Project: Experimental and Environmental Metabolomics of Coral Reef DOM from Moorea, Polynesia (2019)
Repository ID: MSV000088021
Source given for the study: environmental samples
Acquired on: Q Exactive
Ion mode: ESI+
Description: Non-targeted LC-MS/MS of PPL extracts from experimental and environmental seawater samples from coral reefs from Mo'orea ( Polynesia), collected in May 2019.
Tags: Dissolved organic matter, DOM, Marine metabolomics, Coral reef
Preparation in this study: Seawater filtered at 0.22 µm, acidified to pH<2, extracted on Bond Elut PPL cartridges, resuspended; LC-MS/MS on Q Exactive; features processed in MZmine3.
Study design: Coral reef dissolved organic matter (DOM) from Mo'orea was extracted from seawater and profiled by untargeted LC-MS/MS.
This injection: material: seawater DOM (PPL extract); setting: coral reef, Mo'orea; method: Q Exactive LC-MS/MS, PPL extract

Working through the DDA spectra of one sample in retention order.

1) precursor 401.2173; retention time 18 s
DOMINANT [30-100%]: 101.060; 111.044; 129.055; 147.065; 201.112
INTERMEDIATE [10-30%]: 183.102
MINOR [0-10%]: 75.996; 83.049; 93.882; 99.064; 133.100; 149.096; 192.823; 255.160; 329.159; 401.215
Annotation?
The ion is C20H33O8+. Class: Carboxylic acids and derivatives. Estimated probability 1.00.
Annotated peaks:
- 83.049 C5H7O+
- 101.060 C5H9O2+
- 111.044 C6H7O2+
- 129.055 C6H9O3+
- 147.065 C6H11O4+
- 183.102 C10H15O3+
- 201.112 C10H17O4+
- 255.160 C14H23O4+
- 401.215 precursor

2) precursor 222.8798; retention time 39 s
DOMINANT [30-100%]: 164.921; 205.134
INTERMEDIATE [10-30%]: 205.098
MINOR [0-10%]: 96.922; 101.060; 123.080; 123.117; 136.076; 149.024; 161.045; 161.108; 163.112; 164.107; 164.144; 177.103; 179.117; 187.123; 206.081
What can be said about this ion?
Unassigned.

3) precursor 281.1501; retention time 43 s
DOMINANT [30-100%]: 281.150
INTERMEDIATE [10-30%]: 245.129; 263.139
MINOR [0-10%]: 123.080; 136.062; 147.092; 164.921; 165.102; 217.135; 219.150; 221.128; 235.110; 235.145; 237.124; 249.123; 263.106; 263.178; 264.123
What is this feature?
The ion is C14H21N2O4+. Estimated probability 0.99.
Annotated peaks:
- 147.092 C9H11N2+
- 165.102 C9H13N2O+
- 219.150 C13H19N2O+ (loss of CH2O3)
- 221.128 C12H17N2O2+ (loss of C2H4O2)
- 235.145 C13H19N2O2+ (loss of CH2O2)
- 245.129 C14H17N2O2+ (loss of 2 H2O)
- 249.123 C13H17N2O3+ (loss of CH4O)
- 263.139 C14H19N2O3+ (loss of H2O)
- 264.123 C14H18NO4+ (loss of NH3)
- 281.150 precursor

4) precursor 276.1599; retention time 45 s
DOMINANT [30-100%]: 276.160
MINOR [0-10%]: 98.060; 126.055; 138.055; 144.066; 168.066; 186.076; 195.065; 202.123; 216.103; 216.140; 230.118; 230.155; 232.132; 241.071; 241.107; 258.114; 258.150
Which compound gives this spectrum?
The ion is C16H22NO3+. Estimated probability 0.91.
Annotated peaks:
- 98.060 C5H8NO+
- 126.055 C6H8NO2+
- 138.055 C7H8NO2+
- 144.066 C6H10NO3+
- 168.066 C8H10NO3+
- 202.123 C13H16NO+ (loss of C3H6O2)
- 216.103 C13H14NO2+ (loss of C3H8O)
- 230.118 C14H16NO2+ (loss of C2H6O)
- 230.155 C15H20NO+ (loss of CH2O2)
- 258.150 C16H20NO2+ (loss of H2O)
- 276.160 precursor

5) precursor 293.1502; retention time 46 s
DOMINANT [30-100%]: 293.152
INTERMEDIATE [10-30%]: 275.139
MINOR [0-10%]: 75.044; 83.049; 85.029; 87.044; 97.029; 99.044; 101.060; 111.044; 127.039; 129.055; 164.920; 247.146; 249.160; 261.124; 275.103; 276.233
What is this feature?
The ion is C15H21N2O4+. Estimated probability 0.91.
Annotated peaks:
- 75.044 C3H7O2+
- 83.049 C5H7O+
- 85.029 C4H5O2+
- 87.044 C4H7O2+
- 97.029 C5H5O2+
- 99.044 C5H7O2+
- 101.060 C5H9O2+
- 111.044 C6H7O2+
- 127.039 C6H7O3+
- 129.055 C6H9O3+
- 249.160 C14H21N2O2+ (loss of CO2)
- 261.124 C14H17N2O3+ (loss of CH4O)
- 275.139 C15H19N2O3+ (loss of H2O)
- 293.152 precursor

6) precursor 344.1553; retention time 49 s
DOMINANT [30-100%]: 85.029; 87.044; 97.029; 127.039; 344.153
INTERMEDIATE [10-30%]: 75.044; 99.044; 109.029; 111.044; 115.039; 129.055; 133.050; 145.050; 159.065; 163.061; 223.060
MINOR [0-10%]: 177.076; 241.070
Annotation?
C12H26NO10+; most likely C12H22O10 as [M+NH4]+. No structure assigned. Class: Organooxygen compounds. Estimated probability 1.00.
Annotated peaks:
- 75.044 C3H7O2+
- 85.029 C4H5O2+
- 87.044 C4H7O2+
- 97.029 C5H5O2+
- 99.044 C5H7O2+
- 109.029 C6H5O2+
- 111.044 C6H7O2+
- 115.039 C5H7O3+
- 127.039 C6H7O3+
- 129.055 C6H9O3+
- 133.050 C5H9O4+
- 145.050 C6H9O4+
- 159.065 C7H11O4+
- 163.061 C6H11O5+
- 177.076 C7H13O5+
- 241.070 C11H13O6+
- 344.153 precursor

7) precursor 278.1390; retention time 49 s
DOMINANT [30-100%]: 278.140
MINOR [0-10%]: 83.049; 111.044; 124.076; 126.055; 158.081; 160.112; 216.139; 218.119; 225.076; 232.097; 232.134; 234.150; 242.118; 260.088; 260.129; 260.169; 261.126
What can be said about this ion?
The ion is C15H20NO4+. Estimated probability 1.00.
Annotated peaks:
- 83.049 C5H7O+
- 111.044 C6H7O2+
- 124.076 C7H10NO+
- 126.055 C6H8NO2+
- 158.081 C7H12NO3+
- 160.112 C11H14N+
- 216.139 C14H18NO+ (loss of CH2O3)
- 232.097 C13H14NO3+ (loss of C2H6O)
- 232.134 C14H18NO2+ (loss of CH2O2)
- 242.118 C15H16NO2+ (loss of 2 H2O)
- 260.129 C15H18NO3+ (loss of H2O)
- 278.140 precursor

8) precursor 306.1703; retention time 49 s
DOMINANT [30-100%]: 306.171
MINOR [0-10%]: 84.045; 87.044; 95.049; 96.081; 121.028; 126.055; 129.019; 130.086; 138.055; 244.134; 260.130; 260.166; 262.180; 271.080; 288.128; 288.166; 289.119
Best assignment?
The ion is C17H24NO4+. Estimated probability 0.98.
Annotated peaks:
- 84.045 C4H6NO+
- 87.044 C4H7O2+
- 95.049 C6H7O+
- 96.081 C6H10N+
- 121.028 C7H5O2+
- 126.055 C6H8NO2+
- 129.019 C5H5O4+
- 130.086 C6H12NO2+
- 138.055 C7H8NO2+
- 244.134 C15H18NO2+ (loss of C2H6O2)
- 260.166 C16H22NO2+ (loss of CH2O2)
- 262.180 C16H24NO2+ (loss of CO2)
- 306.171 precursor
